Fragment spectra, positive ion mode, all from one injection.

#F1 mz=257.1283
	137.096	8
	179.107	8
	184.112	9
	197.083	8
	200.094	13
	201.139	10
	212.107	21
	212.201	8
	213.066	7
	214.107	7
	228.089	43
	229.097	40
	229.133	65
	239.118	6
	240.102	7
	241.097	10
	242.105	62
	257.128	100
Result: Ion formula C15H17N2O2+; adduct and structure open. RT = 7.2 min.
Fragment ions: 137.096 C9H13O+ | 179.107 C11H15O2+ (C4H2N2 lost) | 184.112 C13H14N+ (C2H3NO2 lost) | 197.083 C13H11NO+• | 200.094 C12H12N2O+• | 201.139 C13H17N2+ (C2O2 lost) | 212.107 C14H14NO+ (CH3NO lost) | 213.066 C12H9N2O2+ (C3H8 lost) | 229.097 C13H13N2O2+ (C2H4 lost) | 229.133 C14H17N2O+ (CO lost) | 239.118 C15H15N2O+ (H2O lost) | 240.102 C15H14NO2+ (NH3 lost) | 241.097 C14H13N2O2+ (CH4 lost) | 242.105 C14H14N2O2+• | 257.128 C15H17N2O2+ (precursor)

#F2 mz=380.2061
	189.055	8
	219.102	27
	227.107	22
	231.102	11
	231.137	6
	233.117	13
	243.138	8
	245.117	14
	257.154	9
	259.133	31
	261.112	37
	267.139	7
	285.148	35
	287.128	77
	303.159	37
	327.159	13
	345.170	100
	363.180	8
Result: Likely formula C20H26O6 ([M+NH4]+, ion C20H30NO6+). RT = 6.9 min.
Fragment ions: 189.055 C11H9O3+ | 219.102 C13H15O3+ | 231.102 C14H15O3+ | 231.137 C15H19O2+ | 233.117 C14H17O3+ | 243.138 C16H19O2+ | 245.117 C15H17O3+ | 257.154 C17H21O2+ | 259.133 C16H19O3+ | 261.112 C15H17O4+ | 267.139 C18H19O2+ | 285.148 C18H21O3+ (C2H9NO3 lost) | 287.128 C17H19O4+ (C3H11NO2 lost) | 303.159 C18H23O4+ (C2H7NO2 lost) | 327.159 C20H23O4+ (2 H2O + NH3 lost) | 345.170 C20H25O5+ (H2O + NH3 lost) | 363.180 C20H27O6+ (NH3 lost)

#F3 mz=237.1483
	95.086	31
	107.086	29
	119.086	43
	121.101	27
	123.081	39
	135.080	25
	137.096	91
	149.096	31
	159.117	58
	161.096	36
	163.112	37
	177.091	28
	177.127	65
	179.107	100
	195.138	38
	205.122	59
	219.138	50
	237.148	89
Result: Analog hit: Walleminone | C=C1CC(O)C(O)C(C)C(=O)CC2C1CC2(C)C | [M+H-H2O]+ | delta +1.9793 | +O -CH2. 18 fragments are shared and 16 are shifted. That gives C14H21O3+. The link is tentative. RT = 7.2 min.
Fragment ions: 95.086 C7H11+ | 107.086 C8H11+ | 119.086 C9H11+ | 135.080 C9H11O+ | 137.096 C9H13O+ | 149.096 C10H13O+ (C4H8O2 lost) | 159.117 C12H15+ (C2H6O3 lost) | 161.096 C11H13O+ (C3H8O2 lost) | 163.112 C11H15O+ (C3H6O2 lost) | 177.091 C11H13O2+ (C3H8O lost) | 177.127 C12H17O+ (C2H4O2 lost) | 179.107 C11H15O2+ (C3H6O lost) | 219.138 C14H19O2+ (H2O lost) | 237.148 C14H21O3+ (precursor)

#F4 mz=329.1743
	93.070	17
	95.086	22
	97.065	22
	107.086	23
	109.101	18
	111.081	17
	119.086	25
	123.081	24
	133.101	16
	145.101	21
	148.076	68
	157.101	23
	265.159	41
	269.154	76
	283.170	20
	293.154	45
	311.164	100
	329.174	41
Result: Ion formula C20H25O4+; adduct and structure open. RT = 7.2 min.
Fragment ions: 93.070 C7H9+ | 95.086 C7H11+ | 97.065 C6H9O+ | 107.086 C8H11+ | 109.101 C8H13+ | 111.081 C7H11O+ | 119.086 C9H11+ | 145.101 C11H13+ | 157.101 C12H13+ | 265.159 C19H21O+ (CH2O2 + H2O lost) | 269.154 C18H21O2+ (C2H4O2 lost) | 283.170 C19H23O2+ (CH2O2 lost) | 293.154 C20H21O2+ (2 H2O lost) | 311.164 C20H23O3+ (H2O lost) | 329.174 C20H25O4+ (precursor)

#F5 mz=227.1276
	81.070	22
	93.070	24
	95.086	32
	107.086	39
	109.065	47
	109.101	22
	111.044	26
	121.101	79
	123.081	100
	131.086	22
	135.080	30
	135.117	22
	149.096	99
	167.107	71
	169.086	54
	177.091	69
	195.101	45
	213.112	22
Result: Likely formula C12H18O4 ([M+H]+, ion C12H19O4+). RT = 7.1 min.
Fragment ions: 81.070 C6H9+ | 93.070 C7H9+ | 95.086 C7H11+ | 107.086 C8H11+ | 109.065 C7H9O+ | 109.101 C8H13+ | 111.044 C6H7O2+ | 131.086 C10H11+ (C2H8O4 lost) | 135.080 C9H11O+ (C3H8O3 lost) | 135.117 C10H15+ (C2H4O4 lost) | 149.096 C10H13O+ (C2H6O3 lost) | 167.107 C10H15O2+ (C2H4O2 lost) | 169.086 C9H13O3+ (C3H6O lost) | 177.091 C11H13O2+ (CH6O2 lost) | 195.101 C11H15O3+ (CH4O lost) | 213.112 C11H17O4+ (CH2 lost)

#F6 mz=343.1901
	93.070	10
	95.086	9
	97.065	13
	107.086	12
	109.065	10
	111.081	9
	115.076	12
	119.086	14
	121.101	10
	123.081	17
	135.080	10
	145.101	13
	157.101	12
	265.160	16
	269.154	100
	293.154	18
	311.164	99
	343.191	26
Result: Ion formula C21H27O4+; adduct and structure open. RT = 7.2 min.
Fragment ions: 93.070 C7H9+ | 95.086 C7H11+ | 97.065 C6H9O+ | 107.086 C8H11+ | 109.065 C7H9O+ | 111.081 C7H11O+ | 115.076 C6H11O2+ | 119.086 C9H11+ | 135.080 C9H11O+ | 145.101 C11H13+ | 157.101 C12H13+ | 265.160 C19H21O+ (C2H6O3 lost) | 269.154 C18H21O2+ (C3H6O2 lost) | 293.154 C20H21O2+ (CH6O2 lost) | 311.164 C20H23O3+ (CH4O lost) | 343.191 C21H27O4+ (precursor)

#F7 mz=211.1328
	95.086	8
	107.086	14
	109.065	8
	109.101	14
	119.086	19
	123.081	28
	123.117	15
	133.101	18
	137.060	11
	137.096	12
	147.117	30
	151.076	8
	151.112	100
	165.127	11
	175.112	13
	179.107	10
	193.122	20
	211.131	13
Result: Likely formula C12H18O3 ([M+H]+, ion C12H19O3+). RT = 6.9 min.
Fragment ions: 95.086 C7H11+ | 107.086 C8H11+ | 109.065 C7H9O+ | 109.101 C8H13+ | 119.086 C9H11+ (C3H8O3 lost) | 123.117 C9H15+ (C3H4O3 lost) | 137.060 C8H9O2+ (C4H10O lost) | 137.096 C9H13O+ (C3H6O2 lost) | 147.117 C11H15+ (CH2O2 + H2O lost) | 151.076 C9H11O2+ (C3H8O lost) | 151.112 C10H15O+ (C2H4O2 lost) | 165.127 C11H17O+ (CH2O2 lost) | 175.112 C12H15O+ (2 H2O lost) | 179.107 C11H15O2+ (CH4O lost) | 193.122 C12H17O2+ (H2O lost) | 211.131 C12H19O3+ (precursor)

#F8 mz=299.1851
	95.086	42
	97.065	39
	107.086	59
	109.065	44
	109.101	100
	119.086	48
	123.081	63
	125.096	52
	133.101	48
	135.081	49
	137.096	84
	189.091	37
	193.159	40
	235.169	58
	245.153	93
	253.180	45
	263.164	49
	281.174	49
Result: Ion formula C16H27O5+; adduct and structure open. RT = 7.2 min.
Fragment ions: 95.086 C7H11+ | 97.065 C6H9O+ | 107.086 C8H11+ | 109.065 C7H9O+ | 109.101 C8H13+ | 119.086 C9H11+ | 125.096 C8H13O+ | 135.081 C9H11O+ | 137.096 C9H13O+ | 193.159 C13H21O+ | 235.169 C15H23O2+ (CH2O2 + H2O lost) | 245.153 C16H21O2+ (3 H2O lost) | 253.180 C15H25O3+ (CH2O2 lost) | 263.164 C16H23O3+ (2 H2O lost) | 281.174 C16H25O4+ (H2O lost)

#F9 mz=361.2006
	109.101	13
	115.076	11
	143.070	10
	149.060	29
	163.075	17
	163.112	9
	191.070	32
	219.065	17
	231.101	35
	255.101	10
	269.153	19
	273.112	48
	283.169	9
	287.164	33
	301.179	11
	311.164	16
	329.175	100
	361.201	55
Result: Ion formula C21H29O5+; adduct and structure open. RT = 7.0 min.
Fragment ions: 109.101 C8H13+ | 115.076 C6H11O2+ | 143.070 C7H11O3+ | 149.060 C9H9O2+ | 163.075 C10H11O2+ | 163.112 C11H15O+ | 191.070 C11H11O3+ | 219.065 C12H11O4+ | 231.101 C14H15O3+ | 269.153 C18H21O2+ (C3H8O3 lost) | 273.112 C16H17O4+ (C5H12O lost) | 283.169 C19H23O2+ (C2H6O3 lost) | 287.164 C18H23O3+ (C3H6O2 lost) | 311.164 C20H23O3+ (CH6O2 lost) | 329.175 C20H25O4+ (CH4O lost) | 361.201 C21H29O5+ (precursor)

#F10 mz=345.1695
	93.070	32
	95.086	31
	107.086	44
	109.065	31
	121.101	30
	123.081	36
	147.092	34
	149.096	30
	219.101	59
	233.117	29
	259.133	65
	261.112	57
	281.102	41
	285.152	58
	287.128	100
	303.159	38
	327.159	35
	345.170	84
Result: Ion formula C20H25O5+; adduct and structure open. RT = 6.9 min.
Fragment ions: 93.070 C7H9+ | 95.086 C7H11+ | 107.086 C8H11+ | 109.065 C7H9O+ | 149.096 C10H13O+ | 219.101 C13H15O3+ | 233.117 C14H17O3+ | 259.133 C16H19O3+ (C4H6O2 lost) | 261.112 C15H17O4+ (C5H8O lost) | 287.128 C17H19O4+ (C3H6O lost) | 303.159 C18H23O4+ (C2H2O lost) | 327.159 C20H23O4+ (H2O lost) | 345.170 C20H25O5+ (precursor)

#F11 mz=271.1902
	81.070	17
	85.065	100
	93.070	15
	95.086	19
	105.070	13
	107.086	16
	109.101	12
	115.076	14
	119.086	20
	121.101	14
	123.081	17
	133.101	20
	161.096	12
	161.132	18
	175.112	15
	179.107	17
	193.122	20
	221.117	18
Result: Likely formula C15H26O4 ([M+H]+, ion C15H27O4+). RT = 7.0 min.
Fragment ions: 81.070 C6H9+ | 85.065 C5H9O+ | 93.070 C7H9+ | 95.086 C7H11+ | 105.070 C8H9+ | 107.086 C8H11+ | 109.101 C8H13+ | 115.076 C6H11O2+ | 119.086 C9H11+ | 161.132 C12H17+ | 175.112 C12H15O+ (C3H12O3 lost) | 193.122 C12H17O2+ (C3H10O2 lost)

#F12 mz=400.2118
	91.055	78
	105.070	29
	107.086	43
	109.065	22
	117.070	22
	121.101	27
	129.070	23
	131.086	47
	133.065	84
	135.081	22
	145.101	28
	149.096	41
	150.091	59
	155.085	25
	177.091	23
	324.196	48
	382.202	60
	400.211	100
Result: Ion formula C23H30NO5+; adduct and structure open. RT = 6.9 min.
Fragment ions: 91.055 C7H7+ | 105.070 C8H9+ | 107.086 C8H11+ | 109.065 C7H9O+ | 117.070 C9H9+ | 129.070 C10H9+ | 131.086 C10H11+ | 133.065 C9H9O+ | 135.081 C9H11O+ | 145.101 C11H13+ | 149.096 C10H13O+ | 150.091 C9H12NO+ | 155.085 C12H11+ | 177.091 C11H13O2+ | 324.196 C21H26NO2+ (C2H4O3 lost) | 382.202 C23H28NO4+ (H2O lost) | 400.211 C23H30NO5+ (precursor)

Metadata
Source given for the study: environmental samples
Acquired on: Q Exactive
Run details: material: seawater dissolved organic matter; extract: PPL solid-phase extraction
Project: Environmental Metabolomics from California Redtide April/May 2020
